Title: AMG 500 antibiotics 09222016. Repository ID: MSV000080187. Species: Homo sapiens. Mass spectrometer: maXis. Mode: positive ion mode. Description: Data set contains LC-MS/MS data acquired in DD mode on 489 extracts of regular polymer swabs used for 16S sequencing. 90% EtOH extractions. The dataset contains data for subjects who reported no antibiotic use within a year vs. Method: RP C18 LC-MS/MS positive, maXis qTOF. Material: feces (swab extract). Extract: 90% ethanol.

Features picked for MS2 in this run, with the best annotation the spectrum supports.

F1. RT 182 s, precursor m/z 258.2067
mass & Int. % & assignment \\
81.0698 & 8 & C6H9+ (loss of C8H19NO3) \\
121.1013 & 6 & C9H13+ (loss of C5H15NO3) \\
177.1626 & 9 & C13H21+ (loss of CH7NO3) \\
187.1488 & 10 &  \\
205.1607 & 6 &  \\
212.2000 & 59 & C13H26NO+ (loss of CH2O2) \\
213.2026 & 8 &  \\
223.1680 & 21 & C14H23O2+ (loss of H2O + NH3) \\
240.1960 & 14 &  \\
258.2053 & 100 & C14H28NO3+ precursor \\
Call: Ion formula C14H28NO3+; adduct and structure open.

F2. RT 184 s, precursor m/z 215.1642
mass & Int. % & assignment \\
81.0686 & 23 &  \\
95.0842 & 26 &  \\
119.0839 & 13 &  \\
133.1012 & 14 & C10H13+ (loss of C2H10O3) \\
135.1146 & 15 &  \\
137.1305 & 34 &  \\
155.1420 & 9 & C10H19O+ (loss of C2H4O2) \\
161.1315 & 75 & C12H17+ (loss of 3 H2O) \\
179.1415 & 100 & C12H19O+ (loss of 2 H2O) \\
197.1517 & 14 &  \\
Call: Ion formula C12H23O3+; adduct and structure open. Another ion of the same compound would help confirm this.

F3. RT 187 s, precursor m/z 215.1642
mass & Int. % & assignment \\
81.0684 & 18 &  \\
95.0844 & 25 & C7H11+ (loss of C5H12O3) \\
119.0845 & 32 & C9H11+ (loss of C3H12O3) \\
121.0994 & 13 &  \\
133.1009 & 28 & C10H13+ (loss of C2H10O3) \\
135.1169 & 24 & C10H15+ (loss of C2H8O3) \\
137.1344 & 15 &  \\
161.1310 & 52 & C12H17+ (loss of 3 H2O) \\
179.1419 & 100 & C12H19O+ (loss of 2 H2O) \\
196.1397 & 19 &  \\
Call: Ion formula C12H23O3+; adduct and structure open. Another ion of the same compound would help confirm this.

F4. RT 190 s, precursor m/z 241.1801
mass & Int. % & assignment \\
81.0685 & 25 &  \\
95.0847 & 22 & C7H11+ (loss of C7H14O3) \\
109.0999 & 16 & C8H13+ (loss of C6H12O3) \\
121.1014 & 19 & C9H13+ (loss of C5H12O3) \\
129.0539 & 24 & C6H9O3+ (loss of C8H16) \\
163.1471 & 100 & C12H19+ (loss of C2H6O3) \\
181.1586 & 84 & C12H21O+ (loss of C2H4O2) \\
205.1603 & 14 &  \\
223.1712 & 19 &  \\
241.1792 & 31 & C14H25O3+ precursor \\
Call: Ion formula C14H25O3+; adduct and structure open.

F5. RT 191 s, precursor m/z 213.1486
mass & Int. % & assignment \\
81.0705 & 13 & C6H9+ (loss of C6H12O3) \\
93.0688 & 20 & C7H9+ (loss of C5H12O3) \\
113.0969 & 25 &  \\
121.1005 & 20 & C9H13+ (loss of C3H8O3) \\
139.1119 & 14 & C9H15O+ (loss of C3H6O2) \\
149.1319 & 15 & C11H17+ (loss of CH2O2 + H2O) \\
153.1270 & 14 & C10H17O+ (loss of C2H4O2) \\
177.1278 & 32 &  \\
195.1373 & 83 & C12H19O2+ (loss of H2O) \\
213.1488 & 100 & C12H21O3+ precursor \\
Call: Ion formula C12H21O3+; adduct and structure open.

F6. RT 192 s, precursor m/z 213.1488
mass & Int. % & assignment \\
85.1002 & 29 & C6H13+ (loss of C6H8O3) \\
111.0834 & 23 &  \\
113.0950 & 70 & C7H13O+ (loss of C5H8O2) \\
119.0867 & 19 &  \\
121.1007 & 24 & C9H13+ (loss of C3H8O3) \\
149.1324 & 24 & C11H17+ (loss of CH2O2 + H2O) \\
153.1288 & 40 &  \\
177.1270 & 24 & C12H17O+ (loss of 2 H2O) \\
195.1382 & 68 & C12H19O2+ (loss of H2O) \\
213.1489 & 100 & C12H21O3+ precursor \\
Call: Ion formula C12H21O3+; adduct and structure open.

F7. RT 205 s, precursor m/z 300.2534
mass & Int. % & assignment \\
95.0891 & 7 &  \\
119.0877 & 10 &  \\
133.1010 & 8 & C10H13+ (loss of C7H21NO3) \\
168.1742 & 7 & C11H22N+ (loss of C6H12O3) \\
226.2562 & 7 &  \\
236.2357 & 6 & C16H30N+ (loss of CH2O2 + H2O) \\
254.2467 & 67 & C16H32NO+ (loss of CH2O2) \\
255.2526 & 11 &  \\
282.2374 & 7 &  \\
300.2517 & 100 & C17H34NO3+ precursor \\
Call: Ion formula C17H34NO3+; adduct and structure open.

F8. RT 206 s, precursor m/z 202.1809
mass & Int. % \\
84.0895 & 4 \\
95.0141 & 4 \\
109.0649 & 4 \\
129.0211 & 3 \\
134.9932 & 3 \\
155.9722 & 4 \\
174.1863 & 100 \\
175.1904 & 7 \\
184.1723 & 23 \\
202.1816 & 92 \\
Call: No annotation.

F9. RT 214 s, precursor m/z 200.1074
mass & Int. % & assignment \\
83.0848 & 4 &  \\
106.0643 & 5 & C7H8N+ (loss of C6H6O) \\
107.0580 & 3 &  \\
108.0445 & 14 & C6H6NO+ (loss of C7H8) \\
109.0511 & 20 & C6H7NO+• \\
128.9544 & 3 &  \\
142.0716 & 3 &  \\
163.1476 & 4 &  \\
164.1482 & 4 &  \\
200.1067 & 100 & C13H14NO+ precursor \\
Call: Likely formula C13H13NO ([M+H]+, ion C13H14NO+).
Ranked candidates for C13H13NO [M+H]+: p-(p-Toluidino)phenol, Cc1ccc(Nc2ccc(O)cc2)cc1: 0.10; 4-(3-methylanilino)phenol, Cc1cccc(Nc2ccc(O)cc2)c1: 0.05; none of these: 0.85

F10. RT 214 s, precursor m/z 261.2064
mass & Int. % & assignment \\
81.0681 & 10 &  \\
83.0858 & 12 & C6H11+ (loss of C8H18O4) \\
95.0843 & 34 & C7H11+ (loss of C7H18O4) \\
109.1012 & 17 & C8H13+ (loss of C6H16O4) \\
165.1643 & 45 &  \\
183.1742 & 100 & C12H23O+ (loss of C2H6O3) \\
184.1782 & 9 &  \\
189.1616 & 14 &  \\
198.1832 & 7 &  \\
225.1810 & 7 &  \\
Call: Ion formula C14H29O4+; adduct and structure open. Another ion of the same compound would help confirm this.

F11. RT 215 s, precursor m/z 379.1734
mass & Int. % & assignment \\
79.0531 & 27 & C6H7+ \\
93.0694 & 22 & C7H9+ \\
121.1007 & 100 & C9H13+ \\
122.1047 & 14 &  \\
161.1338 & 15 &  \\
179.1425 & 14 & C12H19O+ \\
301.1626 & 14 & C15H25O6+ (loss of C3H3NaO) \\
319.1545 & 30 &  \\
321.1678 & 72 & C18H25O5+ (loss of H3NaO2) \\
379.1721 & 48 & C18H28NaO7+ precursor \\
Call: Likely formula C18H28O7 ([M+Na]+, ion C18H28NaO7+).

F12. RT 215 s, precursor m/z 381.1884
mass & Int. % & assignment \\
79.0538 & 2 & C6H7+ \\
121.1002 & 9 & C9H13+ \\
161.1318 & 5 & C12H17+ \\
261.1457 & 4 & C14H22NaO3+ (loss of C4H8O4) \\
319.1510 & 5 & C16H24NaO5+ (loss of C2H6O2) \\
321.1664 & 26 & C16H26NaO5+ (loss of C2H4O2) \\
322.1718 & 5 &  \\
323.1483 & 4 &  \\
379.1721 & 4 &  \\
381.1879 & 100 & C18H30NaO7+ precursor \\
Call: Likely formula C18H30O7 ([M+Na]+, ion C18H30NaO7+).

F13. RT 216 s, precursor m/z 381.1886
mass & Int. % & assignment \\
121.1011 & 7 & C9H13+ \\
161.1327 & 5 & C12H17+ \\
179.1410 & 2 & C10H20NaO+ \\
239.1658 & 2 &  \\
261.1454 & 4 & C14H22NaO3+ (loss of C4H8O4) \\
321.1671 & 29 & C16H26NaO5+ (loss of C2H4O2) \\
322.1703 & 4 &  \\
323.1475 & 4 &  \\
379.1729 & 3 &  \\
381.1881 & 100 & C18H30NaO7+ precursor \\
Call: Likely formula C18H30O7 ([M+Na]+, ion C18H30NaO7+).

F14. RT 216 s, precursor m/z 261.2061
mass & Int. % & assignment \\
81.0699 & 10 & C6H9+ (loss of C8H20O4) \\
83.0850 & 11 & C6H11+ (loss of C8H18O4) \\
95.0844 & 30 & C7H11+ (loss of C7H18O4) \\
109.1002 & 29 & C8H13+ (loss of C6H16O4) \\
165.1629 & 43 & C12H21+ (loss of C2H8O4) \\
166.1692 & 5 &  \\
183.1742 & 100 & C12H23O+ (loss of C2H6O3) \\
189.1627 & 10 & C14H21+ (loss of H8O4) \\
207.1741 & 7 & C14H23O+ (loss of 3 H2O) \\
225.1856 & 5 &  \\
Call: Likely formula C14H28O4 ([M+H]+, ion C14H29O4+).
Ranked candidates for C14H28O4 [M+H]+: 3,11-dihydroxy-6,8-dimethyldodecanoic acid, CC(O)CCC(C)CC(C)CCC(O)CC(=O)O: 0.17; 3,14-dihydroxymyristic acid, O=C(O)CC(O)CCCCCCCCCCCO: 0.07; CCCCCCCCCC(O)CC(O)CC(=O)O (in silico): 0.06; Ipurolic acid, CCCC(O)CCCCCCCC(O)CC(=O)O: 0.04; 3,5-dihydroxy-6,8,8-trimethylundecanoic acid, CCCC(C)(C)CC(C)C(O)CC(O)CC(=O)O: 0.03; none of these: 0.63

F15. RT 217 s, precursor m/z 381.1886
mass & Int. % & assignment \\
121.0998 & 8 & C9H13+ \\
161.1337 & 4 &  \\
179.1430 & 3 & C12H19O+ \\
261.1458 & 7 & C14H22NaO3+ (loss of C4H8O4) \\
319.1511 & 3 & C16H24NaO5+ (loss of C2H6O2) \\
321.1666 & 35 & C16H26NaO5+ (loss of C2H4O2) \\
322.1685 & 4 &  \\
323.1487 & 5 &  \\
379.1732 & 3 &  \\
381.1881 & 100 & C18H30NaO7+ precursor \\
Call: Likely formula C18H30O7 ([M+Na]+, ion C18H30NaO7+).

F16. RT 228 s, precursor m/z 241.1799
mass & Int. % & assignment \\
81.0697 & 5 & C6H9+ (loss of C8H16O3) \\
95.0853 & 2 & C7H11+ (loss of C7H14O3) \\
121.1014 & 3 & C9H13+ (loss of C5H12O3) \\
123.1160 & 4 & C9H15+ (loss of C5H10O3) \\
135.1175 & 2 &  \\
141.1268 & 34 & C9H17O+ (loss of C5H8O2) \\
163.1451 & 2 &  \\
177.1638 & 8 & C13H21+ (loss of CH2O2 + H2O) \\
181.1585 & 22 & C12H21O+ (loss of C2H4O2) \\
241.1793 & 100 & C14H25O3+ precursor \\
Call: Ion formula C14H25O3+; adduct and structure open.

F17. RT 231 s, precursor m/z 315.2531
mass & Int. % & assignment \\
81.0698 & 11 & C6H9+ \\
91.0548 & 7 & C7H7+ \\
93.0666 & 6 &  \\
95.0847 & 9 & C7H11+ \\
121.1004 & 8 & C9H13+ (loss of C9H22O4) \\
123.1174 & 6 & C9H15+ (loss of C9H20O4) \\
261.2205 & 29 & C18H29O+ (loss of 3 H2O) \\
279.2309 & 100 & C18H31O2+ (loss of 2 H2O) \\
280.2324 & 18 &  \\
297.2421 & 5 & C18H33O3+ (loss of H2O) \\
Call: Ion formula C18H35O4+; adduct and structure open.

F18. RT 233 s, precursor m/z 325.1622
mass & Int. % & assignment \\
81.0691 & 5 & C6H9+ \\
83.0101 & 2 & C2H4NaO2+ \\
123.1162 & 25 & C9H15+ \\
124.1209 & 3 &  \\
243.1576 & 5 & C13H23O4+ (loss of C2H3NaO2) \\
263.1624 & 7 &  \\
264.1641 & 2 &  \\
265.1404 & 22 & C13H22NaO4+ (loss of C2H4O2) \\
323.1831 & 24 &  \\
325.1620 & 100 & C15H26NaO6+ precursor \\
Call: Likely formula C15H26O6 ([M+Na]+, ion C15H26NaO6+).
Ranked candidates for C15H26O6 [M+Na]+: 2,2-bis(acetyloxymethyl)heptyl acetate, CCCCCC(COC(C)=O)(COC(C)=O)COC(C)=O: 0.08; (3,6-diacetyloxy-2,4-dimethylheptyl) acetate, CC(=O)OCC(C)C(OC(C)=O)C(C)CC(C)OC(C)=O: 0.08; none of these: 0.84

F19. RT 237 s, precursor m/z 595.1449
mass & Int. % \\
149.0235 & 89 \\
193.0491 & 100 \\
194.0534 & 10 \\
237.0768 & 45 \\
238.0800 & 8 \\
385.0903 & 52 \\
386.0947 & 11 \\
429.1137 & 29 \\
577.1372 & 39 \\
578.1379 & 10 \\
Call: Best formula C24H19FN10O8 as [M+H]+; not identified further.

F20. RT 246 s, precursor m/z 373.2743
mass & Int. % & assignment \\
95.0866 & 10 &  \\
131.0858 & 11 & C10H11+ \\
145.0998 & 12 & C11H13+ \\
185.1267 & 11 &  \\
303.2276 & 13 &  \\
337.2545 & 15 &  \\
338.2612 & 11 &  \\
355.2628 & 100 & C24H35O2+ (loss of H2O) \\
356.2623 & 42 &  \\
373.2742 & 27 &  \\
Call: Ion formula C24H37O3+; adduct and structure open. Class: Steroids and steroid derivatives.

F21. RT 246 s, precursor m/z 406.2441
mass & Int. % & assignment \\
79.0538 & 8 & C6H7+ \\
93.0690 & 14 & C7H9+ \\
107.0852 & 21 & C8H11+ \\
121.1013 & 14 & C9H13+ \\
149.1320 & 100 & C11H17+ \\
150.1365 & 11 &  \\
167.1432 & 6 & C11H19O+ \\
207.1743 & 5 & C14H23O+ (loss of C5H13NO7) \\
269.1758 & 7 &  \\
329.1952 & 14 & C17H29O6+ (loss of C2H7NO2) \\
Call: Likely formula C19H32O8 ([M+NH4]+, ion C19H36NO8+).

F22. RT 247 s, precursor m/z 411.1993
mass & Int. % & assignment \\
93.0701 & 3 & C7H9+ \\
107.0857 & 4 & C8H11+ \\
149.1322 & 24 & C11H17+ \\
150.1357 & 3 &  \\
291.1557 & 4 & C15H24NaO4+ (loss of C4H8O4) \\
349.2001 & 3 &  \\
351.1781 & 31 & C19H27O6+ (loss of H5NaO2) \\
352.1823 & 4 &  \\
409.2178 & 12 &  \\
411.1985 & 100 & C19H32NaO8+ precursor \\
Call: Likely formula C19H32O8 ([M+Na]+, ion C19H32NaO8+). Class: Carboxylic acids and derivatives.

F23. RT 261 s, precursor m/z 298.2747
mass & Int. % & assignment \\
81.0683 & 12 &  \\
82.0654 & 6 & C5H8N+ \\
91.0556 & 6 &  \\
97.0982 & 6 &  \\
105.0686 & 8 & C8H9+ (loss of C10H27NO2) \\
225.0414 & 7 &  \\
272.0764 & 5 &  \\
280.2634 & 100 & C18H34NO+ (loss of H2O) \\
281.2660 & 16 &  \\
282.2807 & 5 &  \\
Call: Ion formula C18H36NO2+; adduct and structure open.

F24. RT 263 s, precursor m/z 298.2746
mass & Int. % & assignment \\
81.0678 & 8 &  \\
91.0529 & 5 &  \\
123.1154 & 6 & C9H15+ (loss of C9H21NO2) \\
195.1798 & 4 &  \\
243.2174 & 4 &  \\
250.2558 & 14 &  \\
257.2432 & 7 &  \\
279.2310 & 17 &  \\
280.2628 & 100 & C18H34NO+ (loss of H2O) \\
281.2679 & 6 &  \\
Call: Likely formula C18H35NO2 ([M+H]+, ion C18H36NO2+).

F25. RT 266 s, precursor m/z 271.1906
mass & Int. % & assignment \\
81.0691 & 29 & C6H9+ (loss of C9H18O4) \\
83.0851 & 3 &  \\
95.0847 & 100 & C7H11+ (loss of C8H16O4) \\
96.0892 & 5 &  \\
109.1001 & 36 & C8H13+ (loss of C7H14O4) \\
151.1483 & 57 & C11H19+ (loss of C4H8O4) \\
152.1498 & 7 &  \\
169.1603 & 3 &  \\
211.1695 & 4 &  \\
226.2540 & 6 &  \\
Call: Likely formula C15H26O4 ([M+H]+, ion C15H27O4+).
Ranked candidates for C15H26O4 [M+H]+: [(Z)-2-acetyloxyundec-5-enyl] acetate, CCCCCC=CCCC(COC(C)=O)OC(C)=O: 0.08; CC(=O)OCCC1C(C)(C)CCCC1(C)OC(C)=O: 0.04; CCCCCC=CCC(CCOC(C)=O)OC(C)=O (in silico): 0.03; none of these: 0.85

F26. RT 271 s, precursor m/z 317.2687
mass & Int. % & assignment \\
81.0698 & 54 & C6H9+ \\
83.0851 & 65 & C6H11+ \\
95.0853 & 100 & C7H11+ \\
111.1160 & 30 & C8H15+ \\
147.1143 & 36 &  \\
221.2260 & 60 & C16H29+ (loss of C2H8O4) \\
239.2368 & 92 & C16H31O+ (loss of C2H6O3) \\
245.2252 & 51 & C18H29+ (loss of H8O4) \\
263.2338 & 30 &  \\
282.2812 & 36 &  \\
Call: Ion formula C18H37O4+; adduct and structure open.
Ranked candidates for C18H36O4 [M+H]+: 9,10-Dihydroxystearic acid, CCCCCCCCC(O)C(O)CCCCCCCC(=O)O: 0.06; 12,18-dihydroxyoctadecanoate, O=C(O)CCCCCCCCCCC(O)CCCCCCO: 0.04; 9,18-dihydroxyoctadecanoic acid, O=C(O)CCCCCCCC(O)CCCCCCCCCO: 0.03; none of these: 0.87

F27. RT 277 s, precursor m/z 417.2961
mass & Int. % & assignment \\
95.0841 & 28 &  \\
106.0490 & 98 & C3H8NO3+ \\
121.1004 & 30 & C9H13+ \\
145.0597 & 71 & C5H9N2O3+ \\
163.0714 & 32 & C5H11N2O4+ \\
177.1636 & 100 & C13H21+ \\
237.2210 & 55 & C16H29O+ (loss of C5H12N2O5) \\
266.2482 & 27 &  \\
312.2527 & 95 & C18H34NO3+ (loss of C3H7NO3) \\
399.2847 & 58 & C21H39N2O5+ (loss of H2O) \\
Call: Likely formula C21H40N2O6 ([M+H]+, ion C21H41N2O6+).
Ranked candidates for C21H40N2O6 [M+H]+: CCCCCCCCCCCCCC(O)CC(=O)NCC(=O)NC(CO)C(=O)O (in silico): 0.11; CC(C)CCCCCCCCCCC(O)CC(=O)NCC(=O)NC(CO)C(=O)O (in silico): 0.05; none of these: 0.84

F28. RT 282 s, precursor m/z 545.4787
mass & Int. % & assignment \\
83.0845 & 8 & C6H11+ \\
97.1011 & 7 & C7H13+ \\
121.1003 & 8 & C9H13+ \\
135.1163 & 10 & C10H15+ \\
149.1323 & 9 & C11H17+ \\
163.1478 & 7 & C12H19+ \\
219.2107 & 22 & C16H27+ \\
237.2214 & 42 & C16H29O+ \\
255.2320 & 100 & C16H31O2+ \\
256.2350 & 14 &  \\
Call: Ion formula C32H65O6+; adduct and structure open.

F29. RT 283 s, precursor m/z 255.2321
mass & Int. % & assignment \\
83.0849 & 47 & C6H11+ (loss of C10H20O2) \\
97.1004 & 38 & C7H13+ (loss of C9H18O2) \\
121.1011 & 28 & C9H13+ (loss of C7H18O2) \\
135.1165 & 45 & C10H15+ (loss of C6H16O2) \\
139.1113 & 34 & C9H15O+ (loss of C7H16O) \\
149.1320 & 41 &  \\
153.1270 & 35 & C10H17O+ (loss of C6H14O) \\
163.1481 & 32 &  \\
219.2107 & 100 & C16H27+ (loss of 2 H2O) \\
237.2210 & 71 & C16H29O+ (loss of H2O) \\
Call: Ion formula C16H31O2+; adduct and structure open.

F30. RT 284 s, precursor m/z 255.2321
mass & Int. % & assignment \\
83.0849 & 44 & C6H11+ (loss of C10H20O2) \\
97.1005 & 40 & C7H13+ (loss of C9H18O2) \\
121.1005 & 26 & C9H13+ (loss of C7H18O2) \\
135.1170 & 32 & C10H15+ (loss of C6H16O2) \\
139.1120 & 30 & C9H15O+ (loss of C7H16O) \\
149.1325 & 30 &  \\
153.1265 & 32 & C10H17O+ (loss of C6H14O) \\
163.1474 & 35 &  \\
219.2106 & 100 & C16H27+ (loss of 2 H2O) \\
237.2212 & 72 & C16H29O+ (loss of H2O) \\
Call: Ion formula C16H31O2+; adduct and structure open.

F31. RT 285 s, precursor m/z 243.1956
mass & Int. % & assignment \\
81.0691 & 16 & C6H9+ (loss of C8H18O3) \\
83.0848 & 18 & C6H11+ (loss of C8H16O3) \\
95.0847 & 51 & C7H11+ (loss of C7H16O3) \\
97.1010 & 8 & C7H13+ (loss of C7H14O3) \\
109.1007 & 38 & C8H13+ (loss of C6H14O3) \\
123.1160 & 12 & C9H15+ (loss of C5H12O3) \\
165.1638 & 53 & C12H21+ (loss of C2H6O3) \\
183.1746 & 100 & C12H23O+ (loss of C2H4O2) \\
184.1780 & 7 &  \\
189.1647 & 12 &  \\
Call: Ion formula C14H27O3+; adduct and structure open.
Ranked candidates for C14H26O3 [M+H]+: [(Z)-12-hydroxydodec-9-enyl] acetate, CC(=O)OCCCCCCCCC=CCCO: 0.15; none of these: 0.85

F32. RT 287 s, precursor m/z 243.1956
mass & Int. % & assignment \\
81.0691 & 13 & C6H9+ (loss of C8H18O3) \\
83.0845 & 15 & C6H11+ (loss of C8H16O3) \\
95.0850 & 45 & C7H11+ (loss of C7H16O3) \\
109.1005 & 35 & C8H13+ (loss of C6H14O3) \\
123.1166 & 11 & C9H15+ (loss of C5H12O3) \\
165.1640 & 51 & C12H21+ (loss of C2H6O3) \\
183.1741 & 100 & C12H23O+ (loss of C2H4O2) \\
184.1767 & 8 &  \\
189.1636 & 7 & C14H21+ (loss of 3 H2O) \\
207.1753 & 7 &  \\
Call: Ion formula C14H27O3+; adduct and structure open.
Ranked candidates for C14H26O3 [M+H]+: [(Z)-12-hydroxydodec-9-enyl] acetate, CC(=O)OCCCCCCCCC=CCCO: 0.15; none of these: 0.85

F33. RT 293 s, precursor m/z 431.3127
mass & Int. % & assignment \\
106.0495 & 100 & C3H8NO3+ \\
145.0607 & 61 & C5H9N2O3+ \\
163.0713 & 45 & C5H11N2O4+ \\
280.2643 & 24 &  \\
298.2743 & 33 &  \\
326.2684 & 90 & C19H36NO3+ (loss of C3H7NO3) \\
327.2719 & 26 &  \\
395.2914 & 26 &  \\
413.3008 & 47 & C22H41N2O5+ (loss of H2O) \\
414.3033 & 30 &  \\
Call: Likely formula C22H42N2O6 ([M+H]+, ion C22H43N2O6+).
Ranked candidates for C22H42N2O6 [M+H]+: N-3-hydroxy-13-methyl-hexadecanoyl glycyl-serine, CC(C)CCCCCCCCCCCC(O)CC(=O)NCC(=O)NC(CO)C(=O)O: 0.46; CCCCCCCCCCCCCCC(O)CC(=O)NCC(=O)NC(CO)C(=O)O (in silico): 0.04; none of these: 0.50

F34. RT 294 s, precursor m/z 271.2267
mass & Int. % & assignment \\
85.1007 & 21 & C6H13+ (loss of C10H18O3) \\
95.0847 & 18 & C7H11+ (loss of C9H20O3) \\
97.1008 & 21 & C7H13+ (loss of C9H18O3) \\
111.1161 & 19 & C8H15+ (loss of C8H16O3) \\
113.0959 & 85 & C7H13O+ (loss of C9H18O2) \\
217.1942 & 33 & C16H25+ (loss of 3 H2O) \\
225.2218 & 54 &  \\
235.2058 & 31 & C16H27O+ (loss of 2 H2O) \\
253.2151 & 21 & C16H29O2+ (loss of H2O) \\
271.2269 & 100 & C16H31O3+ precursor \\
Call: Likely formula C16H30O3 ([M+H]+, ion C16H31O3+).
Ranked candidates for C16H30O3 [M+H]+: 10-keto palmitic acid, CCCCCCC(=O)CCCCCCCCC(=O)O: 0.27; none of these: 0.73

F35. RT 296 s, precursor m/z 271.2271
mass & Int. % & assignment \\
85.1005 & 21 & C6H13+ (loss of C10H18O3) \\
95.0852 & 17 & C7H11+ (loss of C9H20O3) \\
97.1001 & 21 & C7H13+ (loss of C9H18O3) \\
109.1003 & 17 & C8H13+ (loss of C8H18O3) \\
113.0952 & 72 & C7H13O+ (loss of C9H18O2) \\
217.1958 & 26 &  \\
225.2211 & 42 & C15H29O+ (loss of CH2O2) \\
235.2059 & 22 &  \\
253.2153 & 17 & C16H29O2+ (loss of H2O) \\
271.2273 & 100 & C16H31O3+ precursor \\
Call: Likely formula C16H30O3 ([M+H]+, ion C16H31O3+).
Ranked candidates for C16H30O3 [M+H]+: 10-keto palmitic acid, CCCCCCC(=O)CCCCCCCCC(=O)O: 0.27; none of these: 0.73

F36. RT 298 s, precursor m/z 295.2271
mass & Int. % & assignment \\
81.0694 & 15 & C6H9+ \\
93.0683 & 20 &  \\
99.0796 & 39 & C6H11O+ (loss of C12H20O2) \\
107.0855 & 14 & C8H11+ (loss of C10H20O3) \\
121.0992 & 17 &  \\
135.1168 & 28 & C10H15+ (loss of C8H16O3) \\
151.1116 & 12 & C10H15O+ (loss of C8H16O2) \\
179.1425 & 100 & C12H19O+ (loss of C6H12O2) \\
259.2052 & 13 & C18H27O+ (loss of 2 H2O) \\
277.2169 & 74 &  \\
Call: Ion formula C18H31O3+; adduct and structure open. May be an in-source fragment.

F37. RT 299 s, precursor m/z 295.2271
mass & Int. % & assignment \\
81.0697 & 10 & C6H9+ \\
93.0702 & 10 & C7H9+ \\
99.0800 & 29 & C6H11O+ (loss of C12H20O2) \\
121.1019 & 14 &  \\
135.1169 & 25 & C10H15+ (loss of C8H16O3) \\
149.1319 & 10 & C11H17+ (loss of C7H14O3) \\
179.1425 & 100 & C12H19O+ (loss of C6H12O2) \\
235.1679 & 9 & C15H23O2+ (loss of C3H8O) \\
277.2176 & 59 &  \\
278.2199 & 16 &  \\
Call: FA 18:3;O, C18H30O3, [M+H]+ (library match).

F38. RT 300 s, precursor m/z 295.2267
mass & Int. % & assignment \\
81.0676 & 20 &  \\
93.0690 & 18 & C7H9+ \\
95.0853 & 24 & C7H11+ \\
99.0794 & 27 & C6H11O+ (loss of C12H20O2) \\
121.1027 & 27 &  \\
133.1007 & 21 & C10H13+ (loss of C8H18O3) \\
135.1164 & 31 & C10H15+ (loss of C8H16O3) \\
179.1419 & 85 & C12H19O+ (loss of C6H12O2) \\
249.2220 & 20 &  \\
277.2158 & 100 & C18H29O2+ (loss of H2O) \\
Call: Ion formula C18H31O3+; adduct and structure open. May be an in-source fragment.
